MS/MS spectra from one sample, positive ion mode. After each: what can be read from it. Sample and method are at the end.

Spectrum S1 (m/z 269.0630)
> 95.0851, 2 "C7H11+ (C3H3NaO7 lost)"
> 122.0954, 1
> 125.0585, 2 "C7H9O2+ (C3H5NaO5 lost)"
> 167.0693, 1 "C9H11O3+ (CH3NaO4 lost)"
> 179.0682, 3 "C8H12NaO3+ (C2H2O4 lost)"
> 197.0785, 2 "C8H14NaO4+ (C2O3 lost)"
> 207.0620, 3 "C9H12NaO4+ (CH2O3 lost)"
> 209.0422, 2 "C8H10NaO5+ (C2H4O2 lost)"
> 209.0914, 2
> 223.0585, 4
> 225.0733, 6 "C9H14NaO5+ (CO2 lost)"
> 251.0530, 11 "C10H12NaO6+ (H2O lost)"
> 251.1402, 3
> 269.0616, 100 "precursor"
Assignment: C10H14NaO7+; most likely C10H14O7 as [M+Na]+. No structure assigned. Confidence 0.95. Retention time: 88 s.

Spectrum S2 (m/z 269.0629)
> 90.8644, 2
> 157.0856, 2 "C8H13O3+ (C2HNaO4 lost)"
> 165.0525, 3 "C7H10NaO3+ (C3H4O4 lost)"
> 179.0682, 7 "C8H12NaO3+ (C2H2O4 lost)"
> 181.0492, 3 "C9H9O4+ (CH5NaO3 lost)"
> 197.0785, 3 "C8H14NaO4+ (C2O3 lost)"
> 207.0630, 4 "C9H12NaO4+ (CH2O3 lost)"
> 209.0448, 3 "C10H9O5+ (H5NaO2 lost)"
> 217.9870, 2
> 223.0586, 6
> 225.0731, 6 "C9H14NaO5+ (CO2 lost)"
> 251.0527, 11 "C10H12NaO6+ (H2O lost)"
> 251.1419, 3
> 269.0635, 100 "precursor"
Assignment: C10H14NaO7+; most likely C10H14O7 as [M+Na]+. No structure assigned. Confidence 0.94. Retention time: 90 s.

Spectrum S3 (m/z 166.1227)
> 135.0800, 2
> 148.1118, 100 "C10H14N+ (H2O lost)"
> 149.0230, 3
> 166.1224, 36 "precursor"
Assignment: The ion is C10H16NO+. Class: Benzene and substituted derivatives. Confidence 1.00. Retention time: 91 s.

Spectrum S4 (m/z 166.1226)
> 148.1119, 100 "C10H14N+ (H2O lost)"
> 149.0231, 3
> 166.1225, 37 "precursor"
Assignment: The ion is C10H16NO+. Class: Benzene and substituted derivatives. Confidence 1.00. Retention time: 93 s.

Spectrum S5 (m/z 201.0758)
> 95.0493, 3 "C6H7O+ (C3H6O4 lost)"
> 99.0444, 5 "C5H7O2+ (C4H6O3 lost)"
> 101.0236, 3 "C4H5O3+ (C5H8O2 lost)"
> 113.0598, 4 "C6H9O2+ (C3H4O3 lost)"
> 123.0444, 3 "C7H7O2+ (C2H6O3 lost)"
> 129.1026, 4
> 137.0594, 26 "C8H9O2+ (CH2O2 + H2O lost)"
> 141.0543, 13 "C7H9O3+ (C2H4O2 lost)"
> 155.0701, 45 "C8H11O3+ (CH2O2 lost)"
> 159.1175, 3
> 165.0543, 22 "C9H9O3+ (2 H2O lost)"
> 173.0595, 4
> 183.0649, 12 "C9H11O4+ (H2O lost)"
> 201.0743, 100 "precursor"
Assignment: The ion is C9H13O5+. Confidence 0.98. Retention time: 99 s.

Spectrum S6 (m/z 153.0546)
> 79.0538, 2 "C6H7+ (C2H2O3 lost)"
> 83.0488, 3 "C5H7O+ (C3H2O2 lost)"
> 93.0697, 3
> 97.0644, 4 "C6H9O+ (C2O2 lost)"
> 107.0489, 17 "C7H7O+ (CH2O2 lost)"
> 107.0856, 2
> 109.0646, 2 "C7H9O+ (CO2 lost)"
> 111.0438, 8 "C6H7O2+ (C2H2O lost)"
> 111.0799, 3
> 125.0595, 22 "C7H9O2+ (CO lost)"
> 135.0439, 7 "C8H7O2+ (H2O lost)"
> 135.0804, 4
> 143.0697, 5
> 153.0546, 100 "precursor"
Assignment: The ion is C8H9O3+. Confidence 1.00. Retention time: 99 s.

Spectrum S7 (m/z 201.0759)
> 95.0493, 3 "C6H7O+ (C3H6O4 lost)"
> 99.0443, 4 "C5H7O2+ (C4H6O3 lost)"
> 129.1024, 3
> 137.0591, 16 "C8H9O2+ (CH2O2 + H2O lost)"
> 141.0543, 12 "C7H9O3+ (C2H4O2 lost)"
> 145.1015, 3
> 155.0700, 40 "C8H11O3+ (CH2O2 lost)"
> 159.1167, 3
> 165.0542, 12 "C9H9O3+ (2 H2O lost)"
> 173.0595, 4
> 173.0960, 3
> 173.1313, 2
> 183.0649, 12 "C9H11O4+ (H2O lost)"
> 201.0740, 100 "precursor"
Assignment: The ion is C9H13O5+. Confidence 0.98. Retention time: 100 s.

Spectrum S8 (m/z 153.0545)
> 79.0539, 3 "C6H7+ (C2H2O3 lost)"
> 83.0488, 2 "C5H7O+ (C3H2O2 lost)"
> 95.0487, 2 "C6H7O+ (C2H2O2 lost)"
> 97.0643, 4 "C6H9O+ (C2O2 lost)"
> 107.0488, 16 "C7H7O+ (CH2O2 lost)"
> 107.0852, 2
> 109.0643, 2 "C7H9O+ (CO2 lost)"
> 111.0438, 6 "C6H7O2+ (C2H2O lost)"
> 111.0801, 2
> 125.0594, 26 "C7H9O2+ (CO lost)"
> 135.0438, 7 "C8H7O2+ (H2O lost)"
> 135.0799, 3
> 143.0702, 7
> 153.0545, 100 "precursor"
Assignment: The ion is C8H9O3+. Confidence 1.00. Retention time: 102 s.

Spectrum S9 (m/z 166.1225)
> 107.0488, 2
> 123.0438, 3
> 134.0963, 7 "C9H12N+ (CH4O lost)"
> 135.0802, 4
> 142.9670, 2
> 148.1119, 100 "C10H14N+ (H2O lost)"
> 149.0231, 6
> 166.1223, 88 "precursor"
Assignment: The ion is C10H16NO+. Class: Benzene and substituted derivatives. Confidence 1.00. Retention time: 104 s.

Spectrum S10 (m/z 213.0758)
> 111.0440, 5 "C6H7O2+ (C4H6O3 lost)"
> 121.0647, 6 "C8H9O+ (C2H4O4 lost)"
> 125.0595, 8 "C7H9O2+ (C3H4O3 lost)"
> 139.0753, 8 "C8H11O2+ (C2H2O3 lost)"
> 149.0593, 9 "C9H9O2+ (CH2O2 + H2O lost)"
> 151.0740, 8
> 153.0545, 30 "C8H9O3+ (C2H4O2 lost)"
> 167.0699, 55 "C9H11O3+ (CH2O2 lost)"
> 171.1125, 5
> 177.0543, 7 "C10H9O3+ (2 H2O lost)"
> 195.0644, 35 "C10H11O4+ (H2O lost)"
> 195.1145, 6
> 195.1488, 6
> 213.0741, 100 "precursor"
Assignment: C10H13O5+; most likely C10H12O5 as [M+H]+. No structure assigned. Confidence 0.83. Retention time: 114 s.

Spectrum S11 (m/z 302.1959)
> 62.0604, 2
> 102.0911, 50 "C5H12NO+"
> 123.1166, 16 "C9H15+ (C6H13NO5 lost)"
> 128.1070, 3 "C7H14NO+ (C8H14O4 lost)"
> 184.1691, 2 "C11H22NO+ (C4H6O4 lost)"
> 241.1431, 1
> 270.1709, 2
> 302.1959, 100 "precursor"
Assignment: C15H28NO5+; most likely C15H27NO5 as [M+H]+. No structure assigned. Confidence 0.97. Retention time: 121 s.
Candidates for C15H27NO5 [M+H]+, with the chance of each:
- CC1(C)CC(OC(=O)CCC(=O)O)CC(C)(C)N1CCO, p=0.62
- CC1(C)CC(O)CC(C)(C)N1CCOC(=O)CCC(=O)O, p=0.05
- CCON1C(C)(C)CC(OC(=O)CCC(=O)O)CC1(C)C, p=0.04
- CC(O)N1C(C)(C)CC(OC(=O)CCC(=O)O)CC1(C)C, p=0.03
- other, p=0.26

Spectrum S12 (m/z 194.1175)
> 112.0756, 1
> 134.0961, 1
> 135.0441, 1
> 148.1116, 2 "C10H14N+ (CH2O2 lost)"
> 149.0602, 1 "C9H9O2+ (C2H7N lost)"
> 162.0549, 1
> 162.0911, 4 "C10H12NO+ (CH4O lost)"
> 166.0856, 1
> 170.9735, 1
> 176.0702, 2
> 176.1067, 20 "C11H14NO+ (H2O lost)"
> 194.1171, 100 "precursor"
Assignment: The ion is C11H16NO2+. Confidence 0.99. Retention time: 121 s.

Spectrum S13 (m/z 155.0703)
> 81.0697, 5 "C6H9+ (C2H2O3 lost)"
> 85.0645, 8 "C5H9O+ (C3H2O2 lost)"
> 90.9474, 2
> 95.0489, 9 "C6H7O+ (C2H4O2 lost)"
> 108.9577, 2
> 109.0646, 27 "C7H9O+ (CH2O2 lost)"
> 113.0597, 3 "C6H9O2+ (C2H2O lost)"
> 113.9635, 7
> 121.0974, 2
> 127.0752, 44 "C7H11O2+ (CO lost)"
> 131.9741, 13
> 137.0597, 9 "C8H9O2+ (H2O lost)"
> 145.9898, 4
> 155.0703, 100 "precursor"
Assignment: The ion is C8H11O3+. Confidence 0.99. Retention time: 124 s.

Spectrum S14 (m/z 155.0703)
> 81.0695, 5 "C6H9+ (C2H2O3 lost)"
> 85.0644, 7 "C5H9O+ (C3H2O2 lost)"
> 90.9474, 2
> 91.0534, 2
> 95.0488, 10 "C6H7O+ (C2H4O2 lost)"
> 109.0644, 26 "C7H9O+ (CH2O2 lost)"
> 113.0594, 2 "C6H9O2+ (C2H2O lost)"
> 113.9633, 6
> 121.0974, 2
> 127.0751, 48 "C7H11O2+ (CO lost)"
> 131.9739, 13
> 137.0594, 9 "C8H9O2+ (H2O lost)"
> 145.9895, 4
> 155.0700, 100 "precursor"
Assignment: The ion is C8H11O3+. Confidence 0.99. Retention time: 126 s.

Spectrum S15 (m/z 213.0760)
> 121.0641, 9 "C8H9O+ (C2H4O4 lost)"
> 123.0798, 6 "C8H11O+ (C2H2O4 lost)"
> 125.0589, 8 "C7H9O2+ (C3H4O3 lost)"
> 139.0748, 10 "C8H11O2+ (C2H2O3 lost)"
> 149.0596, 20 "C9H9O2+ (CH2O2 + H2O lost)"
> 151.0742, 12 "C9H11O2+ (CH2O3 lost)"
> 153.0546, 32 "C8H9O3+ (C2H4O2 lost)"
> 167.0699, 89 "C9H11O3+ (CH2O2 lost)"
> 171.0643, 7 "C8H11O4+ (C2H2O lost)"
> 177.0541, 9 "C10H9O3+ (2 H2O lost)"
> 185.0803, 10 "C9H13O4+ (CO lost)"
> 195.0647, 43 "C10H11O4+ (H2O lost)"
> 195.1492, 7
> 213.0748, 100 "precursor"
Assignment: The ion is C10H13O5+. Confidence 1.00. Retention time: 128 s.

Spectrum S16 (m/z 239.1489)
> 89.0594, 100 "C4H9O2+ (C6H14O4 lost)"
> 107.0700, 9 "C4H11O3+ (C6H12O3 lost)"
> 121.0858, 2
> 133.0858, 64 "C6H13O3+ (C4H10O3 lost)"
> 151.0964, 7 "C6H15O4+ (C4H8O2 lost)"
> 177.1119, 7 "C8H17O4+ (C2H6O2 lost)"
> 193.0856, 3
> 195.0632, 2
> 195.1228, 5 "C8H19O5+ (C2H4O lost)"
> 221.0785, 6
> 239.1476, 13 "precursor"
Assignment: The ion is C10H23O6+. Class: Organooxygen compounds. Possibly formed in the source. Confidence 1.00. Retention time: 129 s.

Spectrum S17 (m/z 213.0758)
> 111.0436, 8 "C6H7O2+ (C4H6O3 lost)"
> 121.0645, 12 "C8H9O+ (C2H4O4 lost)"
> 125.0594, 12 "C7H9O2+ (C3H4O3 lost)"
> 139.0751, 8 "C8H11O2+ (C2H2O3 lost)"
> 149.0594, 14 "C9H9O2+ (CH2O2 + H2O lost)"
> 151.0745, 12 "C9H11O2+ (CH2O3 lost)"
> 153.0542, 49 "C8H9O3+ (C2H4O2 lost)"
> 167.0698, 82 "C9H11O3+ (CH2O2 lost)"
> 171.0648, 7 "C8H11O4+ (C2H2O lost)"
> 177.0549, 9 "C10H9O3+ (2 H2O lost)"
> 189.9925, 7
> 195.0647, 45 "C10H11O4+ (H2O lost)"
> 195.1128, 8
> 213.0746, 100 "precursor"
Assignment: The ion is C10H13O5+. Confidence 1.00. Retention time: 133 s.

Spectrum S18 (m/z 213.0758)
> 99.0439, 7 "C5H7O2+ (C5H6O3 lost)"
> 109.0642, 9 "C7H9O+ (C3H4O4 lost)"
> 111.0438, 7 "C6H7O2+ (C4H6O3 lost)"
> 121.0644, 9 "C8H9O+ (C2H4O4 lost)"
> 125.0594, 7 "C7H9O2+ (C3H4O3 lost)"
> 139.0752, 11 "C8H11O2+ (C2H2O3 lost)"
> 149.0594, 15 "C9H9O2+ (CH2O2 + H2O lost)"
> 151.0732, 9
> 153.0543, 48 "C8H9O3+ (C2H4O2 lost)"
> 167.0334, 10 "C8H7O4+ (C2H6O lost)"
> 167.0699, 57 "C9H11O3+ (CH2O2 lost)"
> 177.0543, 9 "C10H9O3+ (2 H2O lost)"
> 195.0644, 38 "C10H11O4+ (H2O lost)"
> 213.0747, 100 "precursor"
Assignment: The ion is C10H13O5+. Confidence 1.00. Retention time: 135 s.

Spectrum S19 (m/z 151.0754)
> 79.0538, 1 "C6H7+ (C3H4O2 lost)"
> 81.0695, 1 "C6H9+ (C3H2O2 lost)"
> 91.0539, 1 "C7H7+ (C2H4O2 lost)"
> 95.0488, 1 "C6H7O+ (C3H4O lost)"
> 95.0852, 5 "C7H11+ (C2O2 lost)"
> 105.0695, 12 "C8H9+ (CH2O2 lost)"
> 107.0853, 2 "C8H11+ (CO2 lost)"
> 109.0645, 6 "C7H9O+ (C2H2O lost)"
> 120.0885, 1
> 123.0436, 2 "C7H7O2+ (C2H4 lost)"
> 123.0802, 9 "C8H11O+ (CO lost)"
> 133.0646, 15 "C9H9O+ (H2O lost)"
> 145.0645, 1
> 151.0751, 100 "precursor"
Assignment: The ion is C9H11O2+. Confidence 1.00. Retention time: 142 s.

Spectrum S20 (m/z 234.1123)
> 145.0646, 2
> 147.0803, 4 "C10H11O+ (C3H5NO2 lost)"
> 157.0644, 7 "C11H9O+ (C2H7NO2 lost)"
> 171.0802, 10 "C12H11O+ (CH5NO2 lost)"
> 175.0749, 9 "C11H11O2+ (C2H5NO lost)"
> 199.0751, 31 "C13H11O2+ (H2O + NH3 lost)"
> 205.0857, 8 "C12H13O3+ (CH3N lost)"
> 216.1002, 3
> 216.1376, 6
> 217.0855, 100 "C13H13O3+ (NH3 lost)"
> 234.1120, 36 "precursor"
Assignment: The ion is C13H16NO3+. Confidence 1.00. Retention time: 143 s.

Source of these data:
Source given for the study: environmental samples
Instrument: LTQ Orbitrap Elite
Method: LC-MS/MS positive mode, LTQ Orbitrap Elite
Setting: coastal air
Material: aerosol
Site: Border Field
Latitude and longitude as deposited: 32.54 N, 117.12 W
Project: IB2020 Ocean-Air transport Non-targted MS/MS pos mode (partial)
